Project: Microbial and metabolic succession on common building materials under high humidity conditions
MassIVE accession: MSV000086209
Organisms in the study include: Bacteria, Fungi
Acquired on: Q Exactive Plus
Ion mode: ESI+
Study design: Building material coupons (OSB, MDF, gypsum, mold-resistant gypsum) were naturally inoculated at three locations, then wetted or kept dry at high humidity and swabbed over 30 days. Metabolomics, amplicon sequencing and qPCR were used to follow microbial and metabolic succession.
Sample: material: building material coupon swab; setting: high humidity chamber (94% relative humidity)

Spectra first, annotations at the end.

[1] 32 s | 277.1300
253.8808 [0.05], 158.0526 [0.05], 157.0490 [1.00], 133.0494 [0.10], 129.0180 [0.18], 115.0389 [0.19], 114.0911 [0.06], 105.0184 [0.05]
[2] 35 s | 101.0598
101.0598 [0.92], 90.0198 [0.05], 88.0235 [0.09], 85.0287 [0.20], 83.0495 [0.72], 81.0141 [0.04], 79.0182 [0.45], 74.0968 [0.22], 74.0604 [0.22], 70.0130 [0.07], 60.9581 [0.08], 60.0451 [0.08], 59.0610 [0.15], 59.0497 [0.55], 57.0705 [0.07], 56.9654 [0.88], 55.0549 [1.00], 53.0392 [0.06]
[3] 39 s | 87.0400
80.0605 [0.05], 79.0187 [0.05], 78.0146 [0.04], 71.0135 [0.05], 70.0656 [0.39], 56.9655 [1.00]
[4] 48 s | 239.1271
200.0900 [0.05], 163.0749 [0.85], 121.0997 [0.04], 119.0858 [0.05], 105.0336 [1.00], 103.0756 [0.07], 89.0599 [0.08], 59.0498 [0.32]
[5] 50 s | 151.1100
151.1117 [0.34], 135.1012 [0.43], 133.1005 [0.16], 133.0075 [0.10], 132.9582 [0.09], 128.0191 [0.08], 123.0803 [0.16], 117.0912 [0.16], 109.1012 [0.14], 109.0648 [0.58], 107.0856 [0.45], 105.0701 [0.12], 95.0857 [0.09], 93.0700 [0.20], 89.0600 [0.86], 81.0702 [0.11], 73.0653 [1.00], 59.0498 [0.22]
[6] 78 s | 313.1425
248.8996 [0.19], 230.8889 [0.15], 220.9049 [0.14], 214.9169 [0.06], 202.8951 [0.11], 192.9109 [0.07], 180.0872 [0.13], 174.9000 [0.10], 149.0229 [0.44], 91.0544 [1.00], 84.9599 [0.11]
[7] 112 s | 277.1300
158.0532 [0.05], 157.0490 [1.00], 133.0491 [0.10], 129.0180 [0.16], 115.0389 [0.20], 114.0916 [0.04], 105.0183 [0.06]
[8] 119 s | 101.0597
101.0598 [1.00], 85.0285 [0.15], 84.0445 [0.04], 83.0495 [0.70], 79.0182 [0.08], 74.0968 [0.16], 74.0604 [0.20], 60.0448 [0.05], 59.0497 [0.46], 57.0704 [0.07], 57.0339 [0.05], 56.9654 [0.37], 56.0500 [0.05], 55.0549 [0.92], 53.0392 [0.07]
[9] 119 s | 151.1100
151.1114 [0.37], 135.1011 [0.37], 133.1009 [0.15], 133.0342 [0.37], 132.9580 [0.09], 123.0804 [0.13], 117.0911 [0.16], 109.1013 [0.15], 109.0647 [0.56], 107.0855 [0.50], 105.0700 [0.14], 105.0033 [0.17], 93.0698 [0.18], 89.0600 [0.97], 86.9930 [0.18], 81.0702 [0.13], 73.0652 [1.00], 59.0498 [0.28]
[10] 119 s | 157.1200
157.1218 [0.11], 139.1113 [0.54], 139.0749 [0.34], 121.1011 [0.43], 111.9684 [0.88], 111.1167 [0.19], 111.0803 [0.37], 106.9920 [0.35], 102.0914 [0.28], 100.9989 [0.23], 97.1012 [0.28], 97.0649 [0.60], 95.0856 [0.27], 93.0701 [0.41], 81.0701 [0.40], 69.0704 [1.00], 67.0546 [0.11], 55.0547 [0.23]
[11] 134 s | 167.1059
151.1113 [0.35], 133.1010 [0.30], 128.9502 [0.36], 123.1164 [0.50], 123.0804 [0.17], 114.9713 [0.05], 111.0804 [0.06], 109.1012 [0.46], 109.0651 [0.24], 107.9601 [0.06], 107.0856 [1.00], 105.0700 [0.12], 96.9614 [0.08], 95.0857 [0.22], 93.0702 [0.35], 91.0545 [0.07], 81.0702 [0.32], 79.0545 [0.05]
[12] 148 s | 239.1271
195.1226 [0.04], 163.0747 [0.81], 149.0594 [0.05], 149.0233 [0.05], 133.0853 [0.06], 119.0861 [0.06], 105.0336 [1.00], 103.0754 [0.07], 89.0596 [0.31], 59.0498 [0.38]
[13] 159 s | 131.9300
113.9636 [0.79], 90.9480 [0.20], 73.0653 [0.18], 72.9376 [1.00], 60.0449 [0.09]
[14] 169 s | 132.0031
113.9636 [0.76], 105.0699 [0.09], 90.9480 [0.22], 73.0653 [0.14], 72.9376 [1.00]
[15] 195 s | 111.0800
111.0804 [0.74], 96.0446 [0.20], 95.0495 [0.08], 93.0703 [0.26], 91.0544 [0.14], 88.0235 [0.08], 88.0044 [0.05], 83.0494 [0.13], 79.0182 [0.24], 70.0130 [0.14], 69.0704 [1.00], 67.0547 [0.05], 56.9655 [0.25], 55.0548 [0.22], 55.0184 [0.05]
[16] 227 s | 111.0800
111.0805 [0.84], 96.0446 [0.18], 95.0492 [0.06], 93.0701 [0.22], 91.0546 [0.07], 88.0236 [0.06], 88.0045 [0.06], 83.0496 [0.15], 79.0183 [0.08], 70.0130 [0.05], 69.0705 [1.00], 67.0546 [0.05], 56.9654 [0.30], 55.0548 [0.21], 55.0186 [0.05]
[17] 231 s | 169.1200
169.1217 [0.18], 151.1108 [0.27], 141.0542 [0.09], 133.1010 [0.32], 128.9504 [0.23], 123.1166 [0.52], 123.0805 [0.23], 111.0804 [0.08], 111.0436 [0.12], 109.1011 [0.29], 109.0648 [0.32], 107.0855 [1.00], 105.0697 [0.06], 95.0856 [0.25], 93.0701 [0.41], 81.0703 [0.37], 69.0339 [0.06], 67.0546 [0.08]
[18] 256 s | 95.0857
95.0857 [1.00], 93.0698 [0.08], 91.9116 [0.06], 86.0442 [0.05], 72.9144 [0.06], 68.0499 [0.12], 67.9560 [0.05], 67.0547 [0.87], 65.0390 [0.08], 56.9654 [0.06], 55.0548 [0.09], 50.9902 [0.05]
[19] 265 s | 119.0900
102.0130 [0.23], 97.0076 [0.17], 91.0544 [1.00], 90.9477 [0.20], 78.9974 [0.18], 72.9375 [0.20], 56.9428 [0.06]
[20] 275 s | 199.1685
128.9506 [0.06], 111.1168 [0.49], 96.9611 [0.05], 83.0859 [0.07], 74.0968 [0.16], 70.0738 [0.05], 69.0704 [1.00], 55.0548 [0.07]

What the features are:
1 (277.1300): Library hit: Triethyl citrate; C12H20O7; [M+H]+; CCOC(=O)CC(O)(CC(=O)OCC)C(=O)OCC.
Peak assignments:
105.0184 C3H5O4+
115.0389 C5H7O3+
129.0180 C5H5O4+
133.0494 C5H9O4+
157.0490 C7H9O4+
2 (101.0598): The ion is C5H9O2+. May be an in-source fragment.
Peak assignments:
53.0392 C4H5+ (loss of CH4O2)
55.0549 C4H7+ (loss of CH2O2)
57.0705 C4H9+ (loss of CO2)
59.0497 C3H7O+ (loss of C2H2O)
83.0495 C5H7O+ (loss of H2O)
85.0287 C4H5O2+ (loss of CH4)
101.0598 C5H9O2+ precursor
3 (87.0400): Unassigned.
4 (239.1271): Likely formula C13H18O4 ([M+H]+, ion C13H19O4+).
Peak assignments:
59.0498 C3H7O+
89.0599 C4H9O2+
103.0756 C5H11O2+
105.0336 C7H5O+
119.0858 C9H11+
121.0997 C9H13+
163.0749 C10H11O2+ (loss of C3H8O2)
Candidates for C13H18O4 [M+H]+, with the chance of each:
2-[2-(2-methoxyethoxy)ethoxy]-1-phenylethanone, COCCOCCOCC(=O)c1ccccc1, p=0.14
1-(2-hydroxypropoxy)propan-2-yl benzoate, CC(O)COCC(C)OC(=O)c1ccccc1, p=0.09
not listed, p=0.77
5 (151.1100): The ion is C10H15O+.
Peak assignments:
59.0498 C3H7O+ (loss of C7H8)
73.0653 C4H9O+ (loss of C6H6)
81.0702 C6H9+ (loss of C4H6O)
93.0700 C7H9+ (loss of C3H6O)
95.0857 C7H11+ (loss of C3H4O)
105.0701 C8H9+ (loss of C2H6O)
107.0856 C8H11+ (loss of C2H4O)
109.0648 C7H9O+ (loss of C3H6)
109.1012 C8H13+ (loss of C2H2O)
123.0803 C8H11O+ (loss of C2H4)
133.1005 C10H13+ (loss of H2O)
151.1117 C10H15O+ precursor
6 (313.1425): Benzyl butyl phthalate, CCCCOC(=O)c1ccccc1C(=O)OCc1ccccc1 or a close isomer (C19H20O4, [M+H]+). Likely class: Benzene and substituted derivatives.
Peak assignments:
91.0544 C7H7+
149.0229 C8H5O3+
Candidates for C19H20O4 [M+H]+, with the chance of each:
Benzyl butyl phthalate, CCCCOC(=O)c1ccccc1C(=O)OCc1ccccc1, p=0.47
not listed, p=0.53
7 (277.1300): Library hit: Triethyl citrate; C12H20O7; [M+H]+; CCOC(=O)CC(O)(CC(=O)OCC)C(=O)OCC.
Peak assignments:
105.0183 C3H5O4+
115.0389 C5H7O3+
129.0180 C5H5O4+
133.0491 C5H9O4+
157.0490 C7H9O4+
8 (101.0597): Likely formula C5H8O2 ([M+H]+, ion C5H9O2+).
Peak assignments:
53.0392 C4H5+ (loss of CH4O2)
55.0549 C4H7+ (loss of CH2O2)
57.0339 C3H5O+ (loss of C2H4O)
57.0704 C4H9+ (loss of CO2)
59.0497 C3H7O+ (loss of C2H2O)
83.0495 C5H7O+ (loss of H2O)
85.0285 C4H5O2+ (loss of CH4)
101.0598 C5H9O2+ precursor
Candidates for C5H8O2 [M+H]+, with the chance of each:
Acetylacetone, CC(=O)CC(C)=O, p=0.35
4-Oxopentanal, CC(=O)CCC=O, p=0.10
Glutaraldehyde, O=CCCCC=O, p=0.09
not listed, p=0.46
9 (151.1100): The ion is C10H15O+.
Peak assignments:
59.0498 C3H7O+ (loss of C7H8)
73.0652 C4H9O+ (loss of C6H6)
81.0702 C6H9+ (loss of C4H6O)
93.0698 C7H9+ (loss of C3H6O)
105.0700 C8H9+ (loss of C2H6O)
107.0855 C8H11+ (loss of C2H4O)
109.0647 C7H9O+ (loss of C3H6)
109.1013 C8H13+ (loss of C2H2O)
123.0804 C8H11O+ (loss of C2H4)
133.1009 C10H13+ (loss of H2O)
151.1114 C10H15O+ precursor
10 (157.1200): Likely formula C9H16O2 ([M+H]+, ion C9H17O2+).
Peak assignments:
55.0547 C4H7+
67.0546 C5H7+ (loss of C4H10O2)
69.0704 C5H9+ (loss of C4H8O2)
81.0701 C6H9+ (loss of C3H8O2)
93.0701 C7H9+ (loss of C2H8O2)
95.0856 C7H11+ (loss of C2H6O2)
97.0649 C6H9O+ (loss of C3H8O)
97.1012 C7H13+ (loss of C2H4O2)
111.0803 C7H11O+ (loss of C2H6O)
111.1167 C8H15+ (loss of CH2O2)
121.1011 C9H13+ (loss of 2 H2O)
139.1113 C9H15O+ (loss of H2O)
157.1218 C9H17O2+ precursor
Candidates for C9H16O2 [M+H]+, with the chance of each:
Delta-nonalactone, CCCCC1CCCC(=O)O1, p=0.11
Hept-trans-2-en-1-yl acetate, CCCCC=CCOC(C)=O, p=0.07
Allyl hexanoate, C=CCOC(=O)CCCCC, p=0.07
hex-2-en-1-yl propanoate, CCCC=CCOC(=O)CC, p=0.04
not listed, p=0.71
11 (167.1059): Likely formula C10H14O2 ([M+H]+, ion C10H15O2+).
Peak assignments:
79.0545 C6H7+ (loss of C4H8O2)
81.0702 C6H9+ (loss of C4H6O2)
91.0545 C7H7+ (loss of C3H8O2)
93.0702 C7H9+ (loss of C3H6O2)
95.0857 C7H11+ (loss of C3H4O2)
105.0700 C8H9+ (loss of C2H6O2)
107.0856 C8H11+ (loss of C2H4O2)
109.0651 C7H9O+ (loss of C3H6O)
109.1012 C8H13+ (loss of C2H2O2)
111.0804 C7H11O+ (loss of C3H4O)
123.0804 C8H11O+ (loss of C2H4O)
123.1164 C9H15+ (loss of CO2)
Candidates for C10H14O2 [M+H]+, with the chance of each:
Nepetalactone, CC1=COC(=O)C2C(C)CCC12, p=0.07
Wine lactone, CC1=CC2OC(=O)C(C)C2CC1, p=0.04
not listed, p=0.89
12 (239.1271): Likely formula C13H18O4 ([M+H]+, ion C13H19O4+).
Peak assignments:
59.0498 C3H7O+
89.0596 C4H9O2+
103.0754 C5H11O2+
105.0336 C7H5O+
119.0861 C9H11+
133.0853 C6H13O3+
149.0594 C9H9O2+ (loss of C4H10O2)
163.0747 C10H11O2+ (loss of C3H8O2)
Candidates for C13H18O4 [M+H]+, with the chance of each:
2-[2-(2-methoxyethoxy)ethoxy]-1-phenylethanone, COCCOCCOCC(=O)c1ccccc1, p=0.14
1-(2-hydroxypropoxy)propan-2-yl benzoate, CC(O)COCC(C)OC(=O)c1ccccc1, p=0.09
not listed, p=0.77
13 (131.9300): Unknown.
14 (132.0031): Not annotated.
15 (111.0800): The ion is C7H11O+.
Peak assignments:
55.0184 C3H3O+ (loss of C4H8)
55.0548 C4H7+ (loss of C3H4O)
67.0547 C5H7+ (loss of C2H4O)
69.0704 C5H9+ (loss of C2H2O)
83.0494 C5H7O+ (loss of C2H4)
93.0703 C7H9+ (loss of H2O)
95.0495 C6H7O+ (loss of CH4)
111.0804 C7H11O+ precursor
Candidates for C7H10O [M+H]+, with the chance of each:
4-methylhexa-3,5-dien-2-one, C=CC(C)=CC(C)=O, p=0.05
hepta-3,5-dien-2-one, CC=CC=CC(C)=O, p=0.05
not listed, p=0.90
16 (111.0800): The ion is C7H11O+.
Peak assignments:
55.0186 C3H3O+ (loss of C4H8)
55.0548 C4H7+ (loss of C3H4O)
67.0546 C5H7+ (loss of C2H4O)
69.0705 C5H9+ (loss of C2H2O)
83.0496 C5H7O+ (loss of C2H4)
93.0701 C7H9+ (loss of H2O)
95.0492 C6H7O+ (loss of CH4)
111.0805 C7H11O+ precursor
17 (169.1200): The ion is C10H17O2+.
Peak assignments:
67.0546 C5H7+
69.0339 C4H5O+
81.0703 C6H9+ (loss of C4H8O2)
93.0701 C7H9+ (loss of C3H8O2)
95.0856 C7H11+ (loss of C3H6O2)
105.0697 C8H9+ (loss of C2H8O2)
107.0855 C8H11+ (loss of C2H6O2)
109.0648 C7H9O+ (loss of C3H8O)
109.1011 C8H13+ (loss of C2H4O2)
111.0436 C6H7O2+ (loss of C4H10)
111.0804 C7H11O+ (loss of C3H6O)
123.0805 C8H11O+ (loss of C2H6O)
123.1166 C9H15+ (loss of CH2O2)
133.1010 C10H13+ (loss of 2 H2O)
151.1108 C10H15O+ (loss of H2O)
169.1217 C10H17O2+ precursor
18 (95.0857): The ion is C7H11+.
Peak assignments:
55.0548 C4H7+ (loss of C3H4)
65.0390 C5H5+ (loss of C2H6)
67.0547 C5H7+ (loss of C2H4)
95.0857 C7H11+ precursor
Candidates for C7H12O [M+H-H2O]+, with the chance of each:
2E,4Z-Heptadien-1-ol, CCC=CC=CCO, p=0.13
not listed, p=0.87
19 (119.0900): Unknown.
20 (199.1685): Likely formula C12H22O2 ([M+H]+, ion C12H23O2+).
Peak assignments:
55.0548 C4H7+
69.0704 C5H9+
83.0859 C6H11+
111.1168 C8H15+ (loss of C4H8O2)
